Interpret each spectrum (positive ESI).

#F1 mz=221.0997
90.9767:62
95.0490:24
143.0851:18
147.0261:80 C9H7S+
149.0419:22
159.1171:18
161.0419:867 C10H9S+
162.0496:26
170.1089:29
171.1167:122 C13H15+
175.0575:142 C11H11S+
175.1112:28
188.0649:24
203.0885:88 C13H15S+
203.1067:22
204.0970:30
221.0994:999 C13H17OS+ (precursor)
ID: Ion formula C13H17OS+; adduct and structure open. Estimated probability 1.00. It comes off at 451 s.

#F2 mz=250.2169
219.1745:999 C15H23O+
250.2161:80 C16H28NO+ (precursor)
ID: Ion formula C16H28NO+; adduct and structure open. Estimated probability 0.99. It comes off at 468 s.

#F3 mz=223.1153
119.0490:26 C8H7O+
139.0576:17 C8H11S+
149.0418:21 C9H9S+
157.1012:16 C12H13+
162.0498:35 C10H10S+•
163.0576:188 C10H11S+
165.0734:29 C10H13S+
167.0527:21 C9H11OS+
172.1246:88 C13H16+•
173.1326:49 C13H17+
175.0575:19 C11H11S+
176.0655:79 C11H12S+•
177.0732:281 C11H13S+
190.0811:170 C12H14S+•
192.1382:64
205.1044:94 C13H17S+
206.1125:91 C13H18S+•
223.1151:999 C13H19OS+ (precursor)
ID: Ion formula C13H19OS+; adduct and structure open. Estimated probability 0.99. It comes off at 469 s.

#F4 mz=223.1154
148.0340:36
149.0419:57 C9H9S+
151.0576:128 C9H11S+
157.1012:74 C12H13+
161.0419:20
162.0497:67
163.0576:828 C10H11S+
171.1168:29
172.1246:398 C13H16+•
173.1325:19
175.0574:18
176.0654:137 C11H12S+•
177.0732:687 C11H13S+
190.0810:49
205.1045:188 C13H17S+
206.1125:51
223.1150:999 C13H19OS+ (precursor)
ID: Ion formula C13H19OS+; adduct and structure open. Likely class: Thiophenols. Estimated probability 1.00. It comes off at 475 s.

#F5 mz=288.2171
81.0700:145 C6H9+
83.0856:87 C6H11+
93.0699:54 C7H9+
95.0855:111 C7H11+
97.1011:75 C7H13+
107.0855:108 C8H11+
109.1012:55 C8H13+
121.1010:65 C9H13+
125.0960:57 C8H13O+
163.1480:380 C12H19+
173.1324:189 C13H17+
181.1586:226 C12H21O+
210.1853:60 C13H24NO+
227.1639:137 C13H23O3+
238.1801:644 C14H24NO2+
245.1747:999 C13H25O4+
256.1906:91 C14H26NO3+
270.2214:111
ID: Ion formula C15H30NO4+; adduct and structure open. Estimated probability 0.99. It comes off at 479 s.

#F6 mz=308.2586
81.0700:57 C6H9+
109.0647:152 C7H9O+
128.1432:42 C8H18N+
130.1589:48 C8H20N+
137.0595:999 C8H9O2+
179.1064:29
308.2582:140 C19H34NO2+ (precursor)
ID: Ion formula C19H34NO2+; adduct and structure open. Estimated probability 0.99. It comes off at 480 s.

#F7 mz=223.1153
131.0855:16 C10H11+
135.0258:18 C8H7S+
148.0343:20
149.0419:140 C9H9S+
157.1011:14 C12H13+
161.0417:16 C10H9S+
162.0497:18
163.0575:248 C10H11S+
165.0730:19 C10H13S+
167.0525:58 C9H11OS+
172.1246:55 C13H16+•
173.1323:21 C13H17+
176.0653:60 C11H12S+•
177.0731:273 C11H13S+
190.0809:44 C12H14S+•
205.1041:52 C13H17S+
206.1122:106 C13H18S+•
223.1149:999 C13H19OS+ (precursor)
ID: Ion formula C13H19OS+; adduct and structure open. Estimated probability 0.99. It comes off at 487 s.

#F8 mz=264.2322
81.0699:23
95.0855:21
118.0647:23
149.0960:21
163.1116:39
219.1743:999 C15H23O+
225.0425:23
264.2332:388 C17H30NO+ (precursor)
ID: Ion formula C17H30NO+; adduct and structure open. Estimated probability 0.99. It comes off at 488 s.

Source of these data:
Source given for the study: environmental samples
Mass spectrometer: Q Exactive
Preparation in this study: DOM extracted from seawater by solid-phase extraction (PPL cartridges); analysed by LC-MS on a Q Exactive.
Run details: setting: coral reef; material: coral reef seawater dissolved organic matter; extract: solid-phase extraction (PPL); method: Q Exactive LC-MS
Dataset: DOM - Curacao Coral Reef
